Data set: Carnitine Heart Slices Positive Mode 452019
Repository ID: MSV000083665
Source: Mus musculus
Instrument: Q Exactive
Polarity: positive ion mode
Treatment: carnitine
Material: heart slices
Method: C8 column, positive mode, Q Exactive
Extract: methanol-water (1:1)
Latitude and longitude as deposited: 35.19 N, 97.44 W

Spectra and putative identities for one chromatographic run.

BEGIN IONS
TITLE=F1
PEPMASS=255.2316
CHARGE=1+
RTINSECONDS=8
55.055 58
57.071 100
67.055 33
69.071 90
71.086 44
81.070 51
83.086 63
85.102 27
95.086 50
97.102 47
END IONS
Ion formula C16H31O2+; adduct and structure open. Likely class: Fatty Acyls.
Peaks:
  m/z 55.055 C4H7+
  m/z 57.071 C4H9+
  m/z 67.055 C5H7+
  m/z 69.071 C5H9+
  m/z 71.086 C5H11+
  m/z 81.070 C6H9+
  m/z 83.086 C6H11+
  m/z 85.102 C6H13+
  m/z 95.086 C7H11+
  m/z 97.102 C7H13+

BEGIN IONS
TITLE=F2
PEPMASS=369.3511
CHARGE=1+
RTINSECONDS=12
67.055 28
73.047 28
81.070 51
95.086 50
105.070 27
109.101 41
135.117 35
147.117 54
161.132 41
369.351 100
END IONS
Ion formula C27H45+; adduct and structure open.
Structure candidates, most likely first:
  Cholestan-3-One, CC(C)CCCC(C)C1CCC2C3CCC4CC(=O)CCC4(C)C3CCC12C as [M+H-H2O]+ 18%
  5-beta-cholestan-3-beta,6-beta-diol, CC(C)CCCC(C)C1CCC2C3CC(O)C4CC(O)CCC4(C)C3CCC12C as [M+H-2H2O]+ 7%
  5beta-cholestane-3alpha,7alpha-diol, CC(C)CCCC(C)C1CCC2C3C(O)CC4CC(O)CCC4(C)C3CCC12C as [M+H-2H2O]+ 6%
  5alpha-Hydroxycholesterol, CC(C)CCCC(C)C1CCC2C3CCC4(O)CC(O)CCC4(C)C3CCC12C as [M+H-2H2O]+ 6%
  CC(C)CCCC(C)C1CCC2C3CCC4CC(O)CC(O)C4(C)C3CCC12C as [M+H-2H2O]+ 5%
  other 58%
Peaks:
  m/z 67.055 C5H7+
  m/z 81.070 C6H9+
  m/z 95.086 C7H11+
  m/z 105.070 C8H9+
  m/z 109.101 C8H13+
  m/z 135.117 C10H15+
  m/z 147.117 C11H15+
  m/z 161.132 C12H17+
  m/z 369.351 C27H45+ (precursor)

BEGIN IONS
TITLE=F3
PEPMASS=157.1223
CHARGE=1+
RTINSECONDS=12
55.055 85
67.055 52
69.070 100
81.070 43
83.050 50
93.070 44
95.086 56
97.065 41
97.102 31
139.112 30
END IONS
C9H17O2+; most likely C9H16O2 as [M+H]+. No structure assigned. Likely class: Lactones.
Structure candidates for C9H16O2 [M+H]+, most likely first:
  Hept-trans-2-en-1-yl acetate, CCCCC=CCOC(C)=O 7%
  hex-2-en-1-yl propanoate, CCCC=CCOC(=O)CC 6%
  Delta-nonalactone, CCCCC1CCCC(=O)O1 4%
  Allyl hexanoate, C=CCOC(=O)CCCCC 3%
  other 80%
Peaks:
  m/z 55.055 C4H7+
  m/z 67.055 C5H7+ loss of C4H10O2
  m/z 69.070 C5H9+ loss of C4H8O2
  m/z 81.070 C6H9+ loss of C3H8O2
  m/z 83.050 C5H7O+ loss of C4H10O
  m/z 93.070 C7H9+ loss of C2H8O2
  m/z 95.086 C7H11+ loss of C2H6O2
  m/z 97.065 C6H9O+ loss of C3H8O
  m/z 97.102 C7H13+ loss of C2H4O2
  m/z 139.112 C9H15O+ loss of H2O

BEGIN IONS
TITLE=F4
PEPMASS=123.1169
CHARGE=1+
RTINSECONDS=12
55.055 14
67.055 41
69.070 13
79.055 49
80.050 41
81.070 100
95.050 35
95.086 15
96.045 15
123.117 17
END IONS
Ion formula C9H15+; adduct and structure open.
Peaks:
  m/z 55.055 C4H7+ loss of C5H8
  m/z 67.055 C5H7+ loss of C4H8
  m/z 69.070 C5H9+ loss of C4H6
  m/z 79.055 C6H7+ loss of C3H8
  m/z 81.070 C6H9+ loss of C3H6
  m/z 95.086 C7H11+ loss of C2H4
  m/z 123.117 C9H15+ (precursor)

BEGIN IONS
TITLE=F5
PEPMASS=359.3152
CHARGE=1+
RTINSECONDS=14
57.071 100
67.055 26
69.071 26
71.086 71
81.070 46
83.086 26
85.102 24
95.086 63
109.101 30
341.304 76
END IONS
Tentative: MG 18:0 (C21H42O4, [M+H]+). Compound class: monoacylglycerol.
Peaks:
  m/z 57.071 C4H9+
  m/z 67.055 C5H7+
  m/z 69.071 C5H9+
  m/z 71.086 C5H11+
  m/z 81.070 C6H9+
  m/z 83.086 C6H11+
  m/z 85.102 C6H13+
  m/z 95.086 C7H11+
  m/z 109.101 C8H13+
  m/z 341.304 C21H41O3+ loss of H2O

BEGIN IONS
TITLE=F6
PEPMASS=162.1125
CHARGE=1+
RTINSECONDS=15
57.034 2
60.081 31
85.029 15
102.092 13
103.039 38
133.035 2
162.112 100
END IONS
Ion formula C7H16NO3+; adduct and structure open.
Peaks:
  m/z 57.034 C3H5O+
  m/z 60.081 C3H10N+
  m/z 85.029 C4H5O2+ loss of C3H11NO
  m/z 102.092 C5H12NO+ loss of C2H4O2
  m/z 103.039 C4H7O3+ loss of C3H9N
  m/z 162.112 C7H16NO3+ (precursor)

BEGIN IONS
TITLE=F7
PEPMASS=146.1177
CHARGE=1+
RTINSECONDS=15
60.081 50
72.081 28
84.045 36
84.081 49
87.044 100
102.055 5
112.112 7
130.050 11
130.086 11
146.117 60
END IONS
Ion formula C7H16NO2+; adduct and structure open.
Peaks:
  m/z 60.081 C3H10N+ loss of C4H6O2
  m/z 72.081 C4H10N+ loss of C3H6O2
  m/z 84.045 C4H6NO+ loss of C3H10O
  m/z 84.081 C5H10N+ loss of C2H6O2
  m/z 87.044 C4H7O2+ loss of C3H9N
  m/z 102.055 C4H8NO2+ loss of C3H8
  m/z 130.086 C6H12NO2+ loss of CH4
  m/z 146.117 C7H16NO2+ (precursor)

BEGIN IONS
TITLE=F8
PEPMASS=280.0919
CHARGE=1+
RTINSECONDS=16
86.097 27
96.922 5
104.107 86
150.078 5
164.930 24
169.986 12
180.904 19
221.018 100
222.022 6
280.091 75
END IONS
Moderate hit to Glycero-3-phosphocholine, C(OP(=O)([O-])OCC[N+](C)(C)C)C(O)CO; C8H20NO6P as [M+Na]+. The formula is firmer than the structure. (Lipids and lipid-like molecules > Glycerophospholipids).
Peaks:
  m/z 86.097 C5H12N+
  m/z 104.107 C5H14NO+
  m/z 221.018 C5H11NaO6P+ loss of C3H9N
  m/z 280.091 C8H20NNaO6P+ (precursor)

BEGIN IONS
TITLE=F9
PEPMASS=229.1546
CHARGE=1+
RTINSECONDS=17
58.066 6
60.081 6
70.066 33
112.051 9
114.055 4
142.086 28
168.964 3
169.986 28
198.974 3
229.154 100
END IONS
Ion formula C11H21N2O3+; adduct and structure open. Likely class: Carboxylic acids and derivatives.
Structure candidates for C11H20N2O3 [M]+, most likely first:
  Tmap, CC(C(=O)N1CCCC1C(=O)[O-])[N+](C)(C)C 30%
  other 70%
Peaks:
  m/z 58.066 C3H8N+
  m/z 60.081 C3H10N+
  m/z 70.066 C4H8N+
  m/z 114.055 C5H8NO2+
  m/z 142.086 C7H12NO2+ loss of C4H9NO
  m/z 229.154 C11H21N2O3+ (precursor)

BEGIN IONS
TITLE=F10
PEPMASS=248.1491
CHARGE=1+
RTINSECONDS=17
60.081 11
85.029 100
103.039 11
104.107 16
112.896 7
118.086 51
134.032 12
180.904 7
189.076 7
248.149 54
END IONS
acylcarnitine; CAR 4:0;O; C11H21NO5; [M+H]+.
Peaks:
  m/z 60.081 C3H10N+
  m/z 85.029 C4H5O2+
  m/z 103.039 C4H7O3+
  m/z 104.107 C5H14NO+
  m/z 118.086 C5H12NO2+
  m/z 189.076 C8H13O5+ loss of C3H9N
  m/z 248.149 C11H22NO5+ (precursor)

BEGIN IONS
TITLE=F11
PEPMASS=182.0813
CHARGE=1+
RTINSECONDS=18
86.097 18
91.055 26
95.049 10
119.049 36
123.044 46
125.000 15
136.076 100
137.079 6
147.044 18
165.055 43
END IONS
Ion formula C9H12NO3+; adduct and structure open. Likely class: Carboxylic acids and derivatives.
Peaks:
  m/z 91.055 C7H7+ loss of C2H5NO3
  m/z 95.049 C6H7O+ loss of C3H5NO2
  m/z 119.049 C8H7O+ loss of CH5NO2
  m/z 123.044 C7H7O2+ loss of C2H5NO
  m/z 136.076 C8H10NO+ loss of CH2O2
  m/z 147.044 C9H7O2+ loss of H2O + NH3
  m/z 165.055 C9H9O3+ loss of NH3

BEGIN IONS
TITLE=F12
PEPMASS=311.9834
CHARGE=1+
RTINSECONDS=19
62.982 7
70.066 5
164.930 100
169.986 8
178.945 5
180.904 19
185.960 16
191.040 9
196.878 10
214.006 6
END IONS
No confident match or formula.

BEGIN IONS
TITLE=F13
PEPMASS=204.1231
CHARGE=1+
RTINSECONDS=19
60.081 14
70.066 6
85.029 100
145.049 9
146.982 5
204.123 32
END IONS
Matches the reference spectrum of Acetylcarnitine. Formula C9H18NO4, ion [M]+, structure CC(=O)OC(CC(=O)O)C[N+](C)(C)C. In shorthand, CAR 2:0.
Peaks:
  m/z 60.081 C3H10N+ protonated trimethylamine
  m/z 85.029 C4H5O2+ acylcarnitine marker
  m/z 145.049 C6H9O4+ loss of C3H9N
  m/z 204.123 C9H18NO4+ (precursor)

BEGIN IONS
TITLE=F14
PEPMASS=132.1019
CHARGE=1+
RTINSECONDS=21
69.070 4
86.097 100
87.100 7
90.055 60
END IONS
Ion formula C6H14NO2+; adduct and structure open.
Peaks:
  m/z 69.070 C5H9+ loss of CH5NO2
  m/z 86.097 C5H12N+ loss of CH2O2
  m/z 90.055 C3H8NO2+ loss of C3H6

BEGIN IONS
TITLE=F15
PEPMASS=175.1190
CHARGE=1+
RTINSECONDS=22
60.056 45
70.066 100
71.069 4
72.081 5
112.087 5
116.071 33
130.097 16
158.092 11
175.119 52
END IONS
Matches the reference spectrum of Arginine. Formula C6H14N4O2, ion [M+H]+, structure N=C(N)NCCCC(N)C(=O)O.
Peaks:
  m/z 70.066 C4H8N+
  m/z 72.081 C4H10N+
  m/z 112.087 C5H10N3+ loss of CH5NO2
  m/z 116.071 C5H10NO2+ loss of CH5N3
  m/z 130.097 C5H12N3O+ loss of CH3NO
  m/z 158.092 C6H12N3O2+ loss of NH3
  m/z 175.119 C6H15N4O2+ (precursor)

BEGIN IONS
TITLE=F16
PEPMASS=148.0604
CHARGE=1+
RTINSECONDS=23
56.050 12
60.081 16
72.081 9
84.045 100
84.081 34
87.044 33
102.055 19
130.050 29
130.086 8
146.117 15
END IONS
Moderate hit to glutamic acid, NC(CCC(=O)O)C(=O)O; C5H9NO4 as [M+H]+. The formula is firmer than the structure. (Organic acids and derivatives > Carboxylic acids and derivatives).
Peaks:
  m/z 56.050 C3H6N+ loss of C2H4O4
  m/z 84.045 C4H6NO+ loss of CH2O2 + H2O
  m/z 102.055 C4H8NO2+ loss of CH2O2
  m/z 130.050 C5H8NO3+ loss of H2O

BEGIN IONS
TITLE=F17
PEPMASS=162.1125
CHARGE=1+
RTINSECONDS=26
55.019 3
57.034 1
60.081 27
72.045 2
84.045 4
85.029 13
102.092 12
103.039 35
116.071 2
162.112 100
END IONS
Ion formula C7H16NO3+; adduct and structure open. Likely class: Organonitrogen compounds.
Peaks:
  m/z 55.019 C3H3O+
  m/z 57.034 C3H5O+
  m/z 60.081 C3H10N+
  m/z 72.045 C3H6NO+ loss of C4H10O2
  m/z 84.045 C4H6NO+ loss of C3H10O2
  m/z 85.029 C4H5O2+ loss of C3H11NO
  m/z 102.092 C5H12NO+ loss of C2H4O2
  m/z 103.039 C4H7O3+ loss of C3H9N
  m/z 116.071 C5H10NO2+ loss of C2H6O
  m/z 162.112 C7H16NO3+ (precursor)

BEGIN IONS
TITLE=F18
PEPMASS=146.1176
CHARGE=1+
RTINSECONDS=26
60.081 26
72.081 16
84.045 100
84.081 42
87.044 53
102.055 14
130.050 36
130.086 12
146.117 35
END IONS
Ion formula C7H16NO2+; adduct and structure open.
Peaks:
  m/z 60.081 C3H10N+ loss of C4H6O2
  m/z 72.081 C4H10N+ loss of C3H6O2
  m/z 84.045 C4H6NO+ loss of C3H10O
  m/z 84.081 C5H10N+ loss of C2H6O2
  m/z 87.044 C4H7O2+ loss of C3H9N
  m/z 102.055 C4H8NO2+ loss of C3H8
  m/z 130.086 C6H12NO2+ loss of CH4
  m/z 146.117 C7H16NO2+ (precursor)

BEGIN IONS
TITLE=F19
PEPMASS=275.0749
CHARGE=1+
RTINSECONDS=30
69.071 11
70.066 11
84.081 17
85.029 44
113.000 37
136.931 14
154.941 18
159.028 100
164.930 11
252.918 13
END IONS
C10H12N4NaO4+; most likely C10H12N4O4 as [M+Na]+. No structure assigned.
Structure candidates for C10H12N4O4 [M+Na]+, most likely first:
  Deoxyinosine, O=c1[nH]cnc2c1ncn2C1CC(O)C(CO)O1 31%
  other 69%
Peaks:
  m/z 69.071 C5H9+
  m/z 70.066 C4H8N+
  m/z 84.081 C5H10N+
  m/z 85.029 C4H5O2+
  m/z 159.028 C5H4N4NaO+

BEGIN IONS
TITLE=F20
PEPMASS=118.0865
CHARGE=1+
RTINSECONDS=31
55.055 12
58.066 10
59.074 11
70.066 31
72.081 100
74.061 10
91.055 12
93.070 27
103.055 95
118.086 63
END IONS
Ion formula C5H12NO2+; adduct and structure open. Possibly formed in the source.
Peaks:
  m/z 55.055 C4H7+ loss of CH5NO2
  m/z 58.066 C3H8N+ loss of C2H4O2
  m/z 70.066 C4H8N+ loss of CH4O2
  m/z 72.081 C4H10N+ loss of CH2O2
  m/z 74.061 C3H8NO+ loss of C2H4O
  m/z 118.086 C5H12NO2+ (precursor)

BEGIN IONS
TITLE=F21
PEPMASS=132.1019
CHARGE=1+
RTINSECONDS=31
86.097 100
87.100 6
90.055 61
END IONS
Ion formula C6H14NO2+; adduct and structure open. Likely class: Carboxylic acids and derivatives.
Peaks:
  m/z 86.097 C5H12N+ loss of CH2O2
  m/z 90.055 C3H8NO2+ loss of C3H6

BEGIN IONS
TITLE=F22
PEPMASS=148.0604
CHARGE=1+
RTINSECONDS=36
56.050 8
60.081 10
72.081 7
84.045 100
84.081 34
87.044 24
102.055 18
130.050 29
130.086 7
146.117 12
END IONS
Tentative: glutamic acid (C5H9NO4, [M+H]+), NC(CCC(=O)O)C(=O)O, or a close isomer.
Peaks:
  m/z 56.050 C3H6N+ loss of C2H4O4
  m/z 84.045 C4H6NO+ loss of CH2O2 + H2O
  m/z 102.055 C4H8NO2+ loss of CH2O2
  m/z 130.050 C5H8NO3+ loss of H2O

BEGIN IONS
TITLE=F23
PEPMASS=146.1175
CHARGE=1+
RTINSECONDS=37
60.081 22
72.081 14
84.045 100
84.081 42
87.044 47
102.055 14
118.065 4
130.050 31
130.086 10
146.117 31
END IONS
Ion formula C7H16NO2+; adduct and structure open.
Peaks:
  m/z 60.081 C3H10N+ loss of C4H6O2
  m/z 72.081 C4H10N+ loss of C3H6O2
  m/z 84.045 C4H6NO+ loss of C3H10O
  m/z 84.081 C5H10N+ loss of C2H6O2
  m/z 87.044 C4H7O2+ loss of C3H9N
  m/z 102.055 C4H8NO2+ loss of C3H8
  m/z 130.086 C6H12NO2+ loss of CH4
  m/z 146.117 C7H16NO2+ (precursor)

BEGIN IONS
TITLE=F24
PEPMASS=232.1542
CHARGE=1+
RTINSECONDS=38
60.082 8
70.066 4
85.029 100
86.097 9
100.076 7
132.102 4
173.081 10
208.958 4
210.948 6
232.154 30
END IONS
[M+H]+ of CAR 4:0, C11H21NO4 (rule-based lipid annotation). The spectrum gives chain length, not branching or attachment site.
Peaks:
  m/z 60.082 C3H10N+
  m/z 70.066 C4H8N+
  m/z 85.029 C4H5O2+
  m/z 86.097 C5H12N+
  m/z 100.076 C5H10NO+
  m/z 132.102 C6H14NO2+
  m/z 173.081 C8H13O4+ loss of C3H9N
  m/z 232.154 C11H22NO4+ (precursor)

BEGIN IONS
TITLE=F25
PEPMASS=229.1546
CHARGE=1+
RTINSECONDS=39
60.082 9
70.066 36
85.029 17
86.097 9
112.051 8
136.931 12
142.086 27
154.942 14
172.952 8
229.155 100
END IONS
Ion formula C11H21N2O3+; adduct and structure open.
Structure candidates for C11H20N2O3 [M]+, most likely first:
  Tmap, CC(C(=O)N1CCCC1C(=O)[O-])[N+](C)(C)C 30%
  other 70%
Peaks:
  m/z 60.082 C3H10N+
  m/z 70.066 C4H8N+
  m/z 85.029 C4H5O2+
  m/z 86.097 C5H12N+
  m/z 142.086 C7H12NO2+ loss of C4H9NO
  m/z 229.155 C11H21N2O3+ (precursor)

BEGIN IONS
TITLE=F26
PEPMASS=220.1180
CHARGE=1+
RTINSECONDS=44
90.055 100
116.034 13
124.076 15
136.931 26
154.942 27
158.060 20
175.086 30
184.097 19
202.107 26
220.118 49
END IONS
Formula C9H17NO5, ion [M+H]+. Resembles pantothenic acid (CC(C)(CO)C(O)C(=O)NCCC(=O)O) but not peak for peak; possibly an isomer.
Peaks:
  m/z 90.055 C3H8NO2+
  m/z 116.034 C4H6NO3+
  m/z 124.076 C7H10NO+ loss of C2H8O4
  m/z 184.097 C9H14NO3+ loss of 2 H2O
  m/z 202.107 C9H16NO4+ loss of H2O
  m/z 220.118 C9H18NO5+ (precursor)

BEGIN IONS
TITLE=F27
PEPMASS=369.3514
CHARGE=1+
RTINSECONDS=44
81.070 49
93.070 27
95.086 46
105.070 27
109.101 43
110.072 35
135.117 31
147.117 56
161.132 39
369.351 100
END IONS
Formula only (level 4): ion C27H45+; adduct uncertain.
Peaks:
  m/z 81.070 C6H9+
  m/z 93.070 C7H9+
  m/z 95.086 C7H11+
  m/z 105.070 C8H9+
  m/z 109.101 C8H13+
  m/z 135.117 C10H15+
  m/z 147.117 C11H15+
  m/z 161.132 C12H17+
  m/z 369.351 C27H45+ (precursor)

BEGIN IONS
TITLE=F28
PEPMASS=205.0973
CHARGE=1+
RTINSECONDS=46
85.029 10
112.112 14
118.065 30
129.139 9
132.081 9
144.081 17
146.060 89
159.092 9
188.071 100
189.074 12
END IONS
C11H12N2O2, seen as [M+H]+. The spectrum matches Tryptophan, NC(Cc1c[nH]c2ccccc12)C(=O)O (MSI level 2). Alternative with the same formula: O=C(O)CNCc1c[nH]c2ccccc12. Belongs to Organoheterocyclic compounds > Indoles and derivatives.
Peaks:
  m/z 118.065 C8H8N+ loss of C3H5NO2
  m/z 132.081 C9H10N+ loss of C2H3NO2
  m/z 144.081 C10H10N+ loss of CH3NO2
  m/z 146.060 C9H8NO+ loss of C2H5NO
  m/z 159.092 C10H11N2+ loss of CH2O2
  m/z 188.071 C11H10NO2+ loss of NH3

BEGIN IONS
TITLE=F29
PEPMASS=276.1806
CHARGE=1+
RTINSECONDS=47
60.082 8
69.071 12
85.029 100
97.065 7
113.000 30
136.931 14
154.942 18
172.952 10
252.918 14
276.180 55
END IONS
acylcarnitine; CAR 6:0;O; C13H25NO5; [M+H]+. Only the carbons, unsaturation and extra oxygens of the chain are known.
Peaks:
  m/z 60.082 C3H10N+
  m/z 69.071 C5H9+
  m/z 85.029 C4H5O2+
  m/z 97.065 C6H9O+
  m/z 276.180 C13H26NO5+ (precursor)

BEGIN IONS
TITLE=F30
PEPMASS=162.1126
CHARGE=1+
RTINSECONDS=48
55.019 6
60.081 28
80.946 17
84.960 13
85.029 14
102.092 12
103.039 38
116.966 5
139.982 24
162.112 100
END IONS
Ion formula C7H16NO3+; adduct and structure open.
Peaks:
  m/z 55.019 C3H3O+
  m/z 60.081 C3H10N+
  m/z 85.029 C4H5O2+ loss of C3H11NO
  m/z 102.092 C5H12NO+ loss of C2H4O2
  m/z 103.039 C4H7O3+ loss of C3H9N
  m/z 162.112 C7H16NO3+ (precursor)

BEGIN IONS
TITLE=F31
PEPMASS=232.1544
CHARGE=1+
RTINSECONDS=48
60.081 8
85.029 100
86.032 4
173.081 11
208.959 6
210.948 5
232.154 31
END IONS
CAR 4:0, C11H21NO4, [M+H]+; acylcarnitine by its class-specific fragments.
Peaks:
  m/z 60.081 C3H10N+
  m/z 85.029 C4H5O2+
  m/z 173.081 C8H13O4+ loss of C3H9N
  m/z 232.154 C11H22NO4+ (precursor)

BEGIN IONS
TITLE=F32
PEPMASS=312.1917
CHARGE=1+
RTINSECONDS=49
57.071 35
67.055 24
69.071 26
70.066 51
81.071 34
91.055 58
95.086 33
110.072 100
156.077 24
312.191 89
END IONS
C15H26N3O4+; most likely C15H25N3O4 as [M+H]+. No structure assigned.
Structure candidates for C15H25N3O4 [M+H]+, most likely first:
  O=C(CCCCCCCCO)NC(Cc1cnc[nH]1)C(=O)O (in silico) 7%
  CCCCCCCC(O)C(=O)NC(Cc1cnc[nH]1)C(=O)O (in silico) 6%
  other 87%
Peaks:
  m/z 57.071 C4H9+
  m/z 67.055 C5H7+
  m/z 69.071 C5H9+
  m/z 70.066 C4H8N+
  m/z 81.071 C6H9+
  m/z 91.055 C7H7+
  m/z 95.086 C7H11+
  m/z 110.072 C5H8N3+
  m/z 156.077 C6H10N3O2+
  m/z 312.191 C15H26N3O4+ (precursor)

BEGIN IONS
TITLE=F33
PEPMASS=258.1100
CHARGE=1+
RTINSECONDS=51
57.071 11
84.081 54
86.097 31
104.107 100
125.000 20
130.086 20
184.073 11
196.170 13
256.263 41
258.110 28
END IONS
Ion formula C8H21NO6P+; adduct and structure open.
Peaks:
  m/z 57.071 C4H9+
  m/z 84.081 C5H10N+
  m/z 86.097 C5H12N+
  m/z 104.107 C5H14NO+
  m/z 125.000 C2H6O4P+
  m/z 130.086 C6H12NO2+
  m/z 184.073 C5H15NO4P+ loss of C3H6O2
  m/z 258.110 C8H21NO6P+ (precursor)

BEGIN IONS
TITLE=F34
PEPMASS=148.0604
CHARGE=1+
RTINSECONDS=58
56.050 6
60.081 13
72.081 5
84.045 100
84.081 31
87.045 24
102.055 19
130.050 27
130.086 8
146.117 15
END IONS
Tentative: glutamic acid (C5H9NO4, [M+H]+), O=C(O)CCC(N)C(=O)O, or a close isomer. Belongs to Carboxylic acids and derivatives.
Peaks:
  m/z 56.050 C3H6N+ loss of C2H4O4
  m/z 84.045 C4H6NO+ loss of CH2O2 + H2O
  m/z 102.055 C4H8NO2+ loss of CH2O2
  m/z 130.050 C5H8NO3+ loss of H2O

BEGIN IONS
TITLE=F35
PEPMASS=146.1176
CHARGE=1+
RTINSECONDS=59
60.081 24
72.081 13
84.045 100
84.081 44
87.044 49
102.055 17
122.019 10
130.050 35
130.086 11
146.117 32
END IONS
Ion formula C7H16NO2+; adduct and structure open.
Peaks:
  m/z 60.081 C3H10N+ loss of C4H6O2
  m/z 72.081 C4H10N+ loss of C3H6O2
  m/z 84.045 C4H6NO+ loss of C3H10O
  m/z 84.081 C5H10N+ loss of C2H6O2
  m/z 87.044 C4H7O2+ loss of C3H9N
  m/z 102.055 C4H8NO2+ loss of C3H8
  m/z 130.086 C6H12NO2+ loss of CH4
  m/z 146.117 C7H16NO2+ (precursor)

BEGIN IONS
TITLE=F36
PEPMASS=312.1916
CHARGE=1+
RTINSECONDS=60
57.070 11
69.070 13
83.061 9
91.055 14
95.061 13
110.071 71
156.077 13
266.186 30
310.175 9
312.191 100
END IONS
C15H26N3O4+; most likely C15H25N3O4 as [M+H]+. No structure assigned.
Structure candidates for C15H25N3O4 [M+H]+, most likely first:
  O=C(CCCCCCCCO)NC(Cc1cnc[nH]1)C(=O)O (in silico) 7%
  CCCCCCCC(O)C(=O)NC(Cc1cnc[nH]1)C(=O)O (in silico) 6%
  other 87%
Peaks:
  m/z 57.070 C4H9+
  m/z 69.070 C5H9+
  m/z 83.061 C4H7N2+
  m/z 91.055 C7H7+
  m/z 95.061 C5H7N2+
  m/z 110.071 C5H8N3+
  m/z 156.077 C6H10N3O2+
  m/z 266.186 C14H24N3O2+ loss of CH2O2
  m/z 312.191 C15H26N3O4+ (precursor)

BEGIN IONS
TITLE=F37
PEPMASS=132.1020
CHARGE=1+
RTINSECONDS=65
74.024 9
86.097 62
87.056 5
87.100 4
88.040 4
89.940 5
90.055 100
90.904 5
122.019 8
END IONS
C6H14NO2+; most likely C6H13NO2 as [M+H]+. No structure assigned. Likely class: Carboxylic acids and derivatives.
Structure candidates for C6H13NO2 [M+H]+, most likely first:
  2-(propan-2-ylamino)propanoic acid, CC(C)NC(C)C(=O)O 5%
  Leucine, CC(C)CC(N)C(=O)O 5%
  other 90%
Peaks:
  m/z 74.024 C2H4NO2+ loss of C4H10
  m/z 86.097 C5H12N+ loss of CH2O2
  m/z 88.040 C3H6NO2+ loss of C3H8
  m/z 90.055 C3H8NO2+ loss of C3H6

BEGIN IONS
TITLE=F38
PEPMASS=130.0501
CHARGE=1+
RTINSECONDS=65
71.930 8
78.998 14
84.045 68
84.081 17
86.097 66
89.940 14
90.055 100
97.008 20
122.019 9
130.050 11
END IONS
Ion formula C5H8NO3+; adduct and structure open.
Structure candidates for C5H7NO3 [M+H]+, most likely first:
  Pyroglutamic acid, O=C1CCC(C(=O)O)N1 13%
  other 87%
Peaks:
  m/z 84.045 C4H6NO+ loss of CH2O2
  m/z 130.050 C5H8NO3+ (precursor)
